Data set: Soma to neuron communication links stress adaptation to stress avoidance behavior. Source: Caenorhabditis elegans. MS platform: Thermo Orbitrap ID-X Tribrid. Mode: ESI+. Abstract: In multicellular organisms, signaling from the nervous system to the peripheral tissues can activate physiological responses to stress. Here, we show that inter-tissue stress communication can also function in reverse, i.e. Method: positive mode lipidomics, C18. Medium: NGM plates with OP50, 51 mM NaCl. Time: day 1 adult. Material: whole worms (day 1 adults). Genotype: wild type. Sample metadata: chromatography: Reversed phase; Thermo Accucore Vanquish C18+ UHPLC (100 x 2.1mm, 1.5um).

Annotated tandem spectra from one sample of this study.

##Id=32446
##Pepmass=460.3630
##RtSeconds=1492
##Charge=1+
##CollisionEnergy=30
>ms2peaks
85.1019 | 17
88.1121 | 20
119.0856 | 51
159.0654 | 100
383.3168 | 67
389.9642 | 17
Main product ions: 159.0654 C7H11O4+, 119.0856 C9H11+, 85.1019 C6H13+. Ion formula C25H50NO6+; adduct and structure open.

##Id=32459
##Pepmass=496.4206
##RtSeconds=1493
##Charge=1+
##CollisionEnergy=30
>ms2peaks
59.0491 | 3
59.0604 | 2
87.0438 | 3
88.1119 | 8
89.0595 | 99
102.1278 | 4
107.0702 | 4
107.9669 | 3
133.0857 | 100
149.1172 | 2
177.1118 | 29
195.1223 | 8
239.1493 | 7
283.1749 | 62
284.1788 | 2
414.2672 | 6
Main product ions: 283.1749 C12H27O7+, 239.1493 C10H23O6+, 195.1223 C8H19O5+. C26H58NO7+; most likely C26H54O7 as [M+NH4]+. No structure assigned.
Ranked candidates for C26H54O7 [M+NH4]+: 3,6,9,12,15,18-Hexaoxadotriacontan-1-ol, CCCCCCCCCCCCCCOCCOCCOCCOCCOCCOCCO (0.30); CCCCCCCCCCCCC(C)OCCOCCOCCOCCOCCOCCO (in silico) (0.07); none of these (0.63)

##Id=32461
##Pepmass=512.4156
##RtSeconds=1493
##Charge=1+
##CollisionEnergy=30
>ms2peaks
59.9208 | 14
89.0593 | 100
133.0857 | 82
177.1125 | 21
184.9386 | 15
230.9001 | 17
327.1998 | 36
C26H58NO8+; most likely C26H54O8 as [M+NH4]+. No structure assigned. Class: Organooxygen compounds.
Ranked candidates for C26H54O8 [M+NH4]+: Dodecylheptaglycol, CCCCCCCCCCCCOCCOCCOCCOCCOCCOCCOCCO (0.30); CCCCCCCCCCC(C)OCCOCCOCCOCCOCCOCCOCCO (in silico) (0.05); none of these (0.65)

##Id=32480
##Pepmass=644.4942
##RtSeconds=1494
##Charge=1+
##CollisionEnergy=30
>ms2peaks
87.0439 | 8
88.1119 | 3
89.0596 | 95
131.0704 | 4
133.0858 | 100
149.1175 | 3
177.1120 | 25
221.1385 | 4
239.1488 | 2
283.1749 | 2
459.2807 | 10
C32H70NO11+; most likely C32H66O11 as [M+NH4]+. No structure assigned.
Ranked candidates for C32H66O11 [M+NH4]+: CCCCCCCCCCCCOCCOCCOCCOCCOCCOCCOCCOCCOCCOCCO (0.37); CC(C)CC(C)CC(CC(C)C)OCCOCCOCCOCCOCCOCCOCCOCCOCCOCCO (0.06); CCCCCCCCCCC(C)OCCOCCOCCOCCOCCOCCOCCOCCOCCOCCO (in silico) (0.04); none of these (0.53)

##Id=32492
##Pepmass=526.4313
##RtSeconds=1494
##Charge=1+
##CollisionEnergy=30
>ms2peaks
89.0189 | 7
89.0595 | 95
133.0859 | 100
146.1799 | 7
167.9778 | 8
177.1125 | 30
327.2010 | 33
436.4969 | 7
C27H60NO8+; most likely C27H56O8 as [M+NH4]+. No structure assigned.
Ranked candidates for C27H56O8 [M+NH4]+: CCCCCCCCCCCCCOCCOCCOCCOCCOCCOCCOCCO (0.19); CCCCCCCCCCCC(C)OCCOCCOCCOCCOCCOCCOCCO (in silico) (0.10); none of these (0.71)

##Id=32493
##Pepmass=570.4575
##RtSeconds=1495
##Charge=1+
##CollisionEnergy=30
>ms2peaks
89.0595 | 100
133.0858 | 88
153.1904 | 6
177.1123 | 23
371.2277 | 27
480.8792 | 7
Fragment formulas: 133.0858 C6H13O3+, 89.0595 C4H9O2+. C29H64NO9+; most likely C29H60O9 as [M+NH4]+. No structure assigned.
Ranked candidates for C29H60O9 [M+NH4]+: CCCCCCCCCCCC(C)OCCOCCOCCOCCOCCOCCOCCOCCO (0.26); CCCCCCCCCCCCCOCCOCCOCCOCCOCCOCCOCCOCCO (0.14); CCCCCCCCCCC(CC)OCCOCCOCCOCCOCCOCCOCCOCCO (in silico) (0.04); CCCCCCC(CCCCCC)OCCOCCOCCOCCOCCOCCOCCOCCO (in silico) (0.03); none of these (0.53)

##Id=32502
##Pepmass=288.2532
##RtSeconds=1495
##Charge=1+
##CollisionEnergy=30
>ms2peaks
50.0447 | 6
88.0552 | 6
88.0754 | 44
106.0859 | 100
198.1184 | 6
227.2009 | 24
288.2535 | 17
[M+H]+ of C16H33NO3: Lauryl diethanolamide, CCCCCCCCCCCC(=O)N(CCO)CCO, or an isomer much like it.
Ranked candidates for C16H33NO3 [M+H]+: Lauryl diethanolamide, CCCCCCCCCCCC(=O)N(CCO)CCO (0.16); none of these (0.84)

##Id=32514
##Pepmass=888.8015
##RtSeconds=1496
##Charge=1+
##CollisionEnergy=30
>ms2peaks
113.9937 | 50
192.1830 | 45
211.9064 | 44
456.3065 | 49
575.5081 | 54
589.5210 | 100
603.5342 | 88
[M+NH4]+ of TG 53:3, C56H102O6 (rule-based lipid annotation).

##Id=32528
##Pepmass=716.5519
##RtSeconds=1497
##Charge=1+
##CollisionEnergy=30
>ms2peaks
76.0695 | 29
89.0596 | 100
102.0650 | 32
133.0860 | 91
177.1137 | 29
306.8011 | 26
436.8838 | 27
Ion formula C36H78NO12+; adduct and structure open. Class: Organooxygen compounds.

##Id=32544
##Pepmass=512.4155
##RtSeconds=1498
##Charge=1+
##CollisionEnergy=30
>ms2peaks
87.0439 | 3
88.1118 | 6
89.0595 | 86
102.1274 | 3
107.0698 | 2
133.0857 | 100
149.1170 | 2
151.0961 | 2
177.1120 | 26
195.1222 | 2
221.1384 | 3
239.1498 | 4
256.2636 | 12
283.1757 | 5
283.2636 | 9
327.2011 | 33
C26H58NO8+; most likely C26H54O8 as [M+NH4]+. No structure assigned.
Ranked candidates for C26H54O8 [M+NH4]+: Dodecylheptaglycol, CCCCCCCCCCCCOCCOCCOCCOCCOCCOCCOCCO (0.30); CCCCCCCCCCC(C)OCCOCCOCCOCCOCCOCCOCCO (in silico) (0.05); none of these (0.65)

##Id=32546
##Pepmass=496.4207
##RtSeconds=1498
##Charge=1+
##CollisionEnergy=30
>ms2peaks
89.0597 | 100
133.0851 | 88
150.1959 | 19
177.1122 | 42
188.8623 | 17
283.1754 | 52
C26H58NO7+; most likely C26H54O7 as [M+NH4]+. No structure assigned.
Ranked candidates for C26H54O7 [M+NH4]+: 3,6,9,12,15,18-Hexaoxadotriacontan-1-ol, CCCCCCCCCCCCCCOCCOCCOCCOCCOCCOCCO (0.30); CCCCCCCCCCCCC(C)OCCOCCOCCOCCOCCOCCO (in silico) (0.07); none of these (0.63)

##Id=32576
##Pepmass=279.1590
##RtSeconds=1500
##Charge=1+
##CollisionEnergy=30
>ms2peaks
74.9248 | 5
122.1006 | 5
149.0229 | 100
Ion formula C16H23O4+; adduct and structure open.
Ranked candidates for C16H22O4 [M+H]+: Dibutyl phthalate, CCCCOC(=O)c1ccccc1C(=O)OCCCC (0.26); Diisobutyl phthalate, CC(C)COC(=O)c1ccccc1C(=O)OCC(C)C (0.06); Octyl hydrogen phthalate, CCCCCCCCOC(=O)c1ccccc1C(=O)O (0.05); none of these (0.63)

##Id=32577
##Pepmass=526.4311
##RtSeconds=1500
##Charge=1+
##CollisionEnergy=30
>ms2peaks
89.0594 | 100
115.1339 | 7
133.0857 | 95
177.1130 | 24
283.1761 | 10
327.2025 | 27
C27H60NO8+; most likely C27H56O8 as [M+NH4]+. No structure assigned. Class: Organooxygen compounds.
Ranked candidates for C27H56O8 [M+NH4]+: CCCCCCCCCCCCCOCCOCCOCCOCCOCCOCCOCCO (0.19); CCCCCCCCCCCC(C)OCCOCCOCCOCCOCCOCCOCCO (in silico) (0.10); none of these (0.71)

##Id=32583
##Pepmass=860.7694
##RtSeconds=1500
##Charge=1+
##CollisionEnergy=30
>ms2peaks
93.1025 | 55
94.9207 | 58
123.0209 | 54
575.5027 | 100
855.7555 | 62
Level 3: TG 51:3 | C54H98O6 | [M+NH4]+.

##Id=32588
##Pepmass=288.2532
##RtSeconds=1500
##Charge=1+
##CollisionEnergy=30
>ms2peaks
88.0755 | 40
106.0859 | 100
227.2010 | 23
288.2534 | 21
Fragment formulas: 227.2010 C14H27O2+, 106.0859 C4H12NO2+, 88.0755 C4H10NO+. [M+H]+ of C16H33NO3: Lauryl diethanolamide, CCCCCCCCCCCC(=O)N(CCO)CCO, or an isomer much like it.
Ranked candidates for C16H33NO3 [M+H]+: Lauryl diethanolamide, CCCCCCCCCCCC(=O)N(CCO)CCO (0.16); none of these (0.84)

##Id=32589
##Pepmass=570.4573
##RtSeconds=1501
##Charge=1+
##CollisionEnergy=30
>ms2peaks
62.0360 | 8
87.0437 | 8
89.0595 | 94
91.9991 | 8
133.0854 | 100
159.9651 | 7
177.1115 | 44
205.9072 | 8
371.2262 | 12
C29H64NO9+; most likely C29H60O9 as [M+NH4]+. No structure assigned.
Ranked candidates for C29H60O9 [M+NH4]+: CCCCCCCCCCCC(C)OCCOCCOCCOCCOCCOCCOCCOCCO (0.26); CCCCCCCCCCCCCOCCOCCOCCOCCOCCOCCOCCOCCO (0.14); CCCCCCCCCCC(CC)OCCOCCOCCOCCOCCOCCOCCOCCO (in silico) (0.04); CCCCCCC(CCCCCC)OCCOCCOCCOCCOCCOCCOCCOCCO (in silico) (0.03); none of these (0.53)

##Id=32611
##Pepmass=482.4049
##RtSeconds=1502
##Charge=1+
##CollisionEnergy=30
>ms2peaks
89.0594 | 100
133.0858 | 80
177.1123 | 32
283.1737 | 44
C25H56NO7+; most likely C25H52O7 as [M+NH4]+. No structure assigned.
Ranked candidates for C25H52O7 [M+NH4]+: CCCCCCCCCCCCCOCCOCCOCCOCCOCCOCCO (0.28); CCCCCCCCCCCC(C)OCCOCCOCCOCCOCCOCCO (in silico) (0.06); none of these (0.66)

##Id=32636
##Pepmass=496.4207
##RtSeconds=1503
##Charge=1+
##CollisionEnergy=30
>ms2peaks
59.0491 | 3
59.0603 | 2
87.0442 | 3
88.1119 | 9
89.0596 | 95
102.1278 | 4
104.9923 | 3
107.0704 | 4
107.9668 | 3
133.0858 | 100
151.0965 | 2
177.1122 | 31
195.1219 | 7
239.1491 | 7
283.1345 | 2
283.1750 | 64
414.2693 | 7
C26H58NO7+; most likely C26H54O7 as [M+NH4]+. No structure assigned.
Ranked candidates for C26H54O7 [M+NH4]+: 3,6,9,12,15,18-Hexaoxadotriacontan-1-ol, CCCCCCCCCCCCCCOCCOCCOCCOCCOCCOCCO (0.30); CCCCCCCCCCCCC(C)OCCOCCOCCOCCOCCOCCO (in silico) (0.07); none of these (0.63)

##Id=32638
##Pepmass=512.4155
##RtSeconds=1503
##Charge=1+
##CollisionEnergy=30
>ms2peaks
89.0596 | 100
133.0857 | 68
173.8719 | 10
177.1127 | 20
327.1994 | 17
C26H58NO8+; most likely C26H54O8 as [M+NH4]+. No structure assigned.
Ranked candidates for C26H54O8 [M+NH4]+: Dodecylheptaglycol, CCCCCCCCCCCCOCCOCCOCCOCCOCCOCCOCCO (0.30); CCCCCCCCCCC(C)OCCOCCOCCOCCOCCOCCOCCO (in silico) (0.05); none of these (0.65)

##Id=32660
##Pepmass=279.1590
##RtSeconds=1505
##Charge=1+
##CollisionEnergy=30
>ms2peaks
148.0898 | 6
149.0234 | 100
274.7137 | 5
Ion formula C16H23O4+; adduct and structure open.
Ranked candidates for C16H22O4 [M+H]+: Dibutyl phthalate, CCCCOC(=O)c1ccccc1C(=O)OCCCC (0.26); Diisobutyl phthalate, CC(C)COC(=O)c1ccccc1C(=O)OCC(C)C (0.05); Octyl hydrogen phthalate, CCCCCCCCOC(=O)c1ccccc1C(=O)O (0.04); none of these (0.65)

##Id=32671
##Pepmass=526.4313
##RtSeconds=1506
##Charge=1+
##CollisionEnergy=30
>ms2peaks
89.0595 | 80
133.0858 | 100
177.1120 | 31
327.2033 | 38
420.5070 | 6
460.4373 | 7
C27H60NO8+; most likely C27H56O8 as [M+NH4]+. No structure assigned.
Ranked candidates for C27H56O8 [M+NH4]+: CCCCCCCCCCCCCOCCOCCOCCOCCOCCOCCOCCO (0.19); CCCCCCCCCCCC(C)OCCOCCOCCOCCOCCOCCOCCO (in silico) (0.10); none of these (0.71)

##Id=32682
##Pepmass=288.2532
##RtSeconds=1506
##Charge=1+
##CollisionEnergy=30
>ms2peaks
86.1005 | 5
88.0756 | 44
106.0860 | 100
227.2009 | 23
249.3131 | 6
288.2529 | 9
Main product ions: 106.0860 C4H12NO2+, 88.0756 C4H10NO+. [M+H]+ of C16H33NO3: Lauryl diethanolamide, CCCCCCCCCCCC(=O)N(CCO)CCO, or an isomer much like it.
Ranked candidates for C16H33NO3 [M+H]+: Lauryl diethanolamide, CCCCCCCCCCCC(=O)N(CCO)CCO (0.16); none of these (0.84)
